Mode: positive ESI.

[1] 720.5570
86.094 7
91.951 9
135.002 13
135.024 8
161.126 7
165.161 8
175.154 7
184.000 9 C3H7NO6P+
184.074 100 C5H15NO4P+
185.075 19
193.194 9 C14H25+
198.057 9
263.238 7 C18H31O+
335.248 8
361.267 13
364.261 10
464.330 9
542.490 14
549.542 8
581.506 7 C36H70O3P+
638.432 8
665.497 7
Annotation: phosphatidylcholine; PC 31:0; C39H78NO8P; [M+H]+. Sum composition; the individual chains are not resolved. RT 2.0 min.

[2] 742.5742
115.086 10
145.104 7
146.997 7
150.105 7
154.020 8
155.177 7
178.968 7
184.072 100 C5H15NO4P+
185.076 12
200.136 7
254.317 8
281.844 7
294.215 7
344.872 8
360.901 7
369.961 8
372.980 9
467.179 8
502.337 8
505.340 7
599.498 9
701.466 10
Annotation: Level 3: PC O-34:3 | C42H80NO7P | [M+H]+. RT 3.3 min.

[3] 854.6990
161.187 10
184.074 100 C5H15NO4P+
185.076 12
192.113 13
212.922 12
218.916 13
239.177 13 C11H28O3P+
264.977 12
287.202 13 C19H27O2+
316.878 12
351.093 13
369.945 16
396.984 11
409.881 11
423.990 12
510.986 10
555.383 13 C31H56O6P+
561.933 10
724.543 15 C42H77O7P+•
784.510 11
804.567 11
852.691 21
Annotation: Level 3: PC O-42:3 | C50H96NO7P | [M+H]+. RT 3.0 min.

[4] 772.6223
83.085 11 C6H11+
126.098 7
131.066 10
184.072 100
185.070 26
270.967 7
274.842 18
283.197 7
311.177 8
425.243 9
477.091 7
479.029 8
498.897 8
537.330 9
595.912 7
614.131 7
690.956 8
709.532 9
713.396 8
729.476 8
730.799 9
772.621 11 C44H87NO7P+ precursor
Annotation: Lipid: PC O-36:2 (C44H86NO7P, [M+H]+). RT 1.5 min.

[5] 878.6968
89.056 12
184.072 100 C5H15NO4P+
254.041 13 C7H13NO7P+
263.238 13 C18H31O+
305.971 11
315.001 12
404.973 12
467.857 11
490.656 11
602.538 14
603.523 14
639.574 13 C43H75O3+
697.523 35
699.546 14
747.457 11
794.626 12 C50H85NO4P+
817.588 11
817.632 12 C49H88NO6P+•
824.632 12
875.674 14
876.675 24
878.698 27 C52H97NO7P+ precursor
Annotation: Lipid: PC O-44:5 (C52H96NO7P, [M+H]+). RT 2.0 min.

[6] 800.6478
80.097 6
184.072 100 C5H15NO4P+
185.079 19
186.077 6
189.162 6
203.167 7
262.764 6
299.121 6
301.212 7
305.978 18
361.272 10 C23H37O3+
518.368 6
541.111 6
621.481 10 C34H70O7P+
652.839 6
745.480 6
756.488 6
797.497 8
798.460 13
798.517 6
798.617 12
800.646 6 C46H91NO7P+ precursor
Annotation: ether phosphatidylcholine; PC O-38:2; C46H90NO7P; [M+H]+. Sum composition; the individual chains are not resolved. RT 2.2 min.

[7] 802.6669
52.993 11
92.889 9
104.106 11
134.023 9 C7H4NO2+
175.096 10 C8H15O4+
184.074 100 C5H15NO4P+
185.074 17
266.262 10
273.164 10 C21H21+
285.899 11
365.363 9
448.038 12
522.694 11
523.622 11
599.494 13
601.545 10
638.455 11
725.569 10
799.333 9
800.575 10
800.626 10
802.671 14 C46H93NO7P+ precursor
Annotation: [M+H]+ of PC O-38:1, C46H92NO7P (rule-based lipid annotation). RT 2.1 min.

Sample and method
Acquired on: maXis
Study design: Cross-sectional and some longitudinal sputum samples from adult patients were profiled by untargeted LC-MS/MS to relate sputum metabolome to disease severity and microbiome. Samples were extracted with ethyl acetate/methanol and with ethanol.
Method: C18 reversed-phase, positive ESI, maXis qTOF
Run type: blank
Project: Cross Sectional CF Sputum Samples
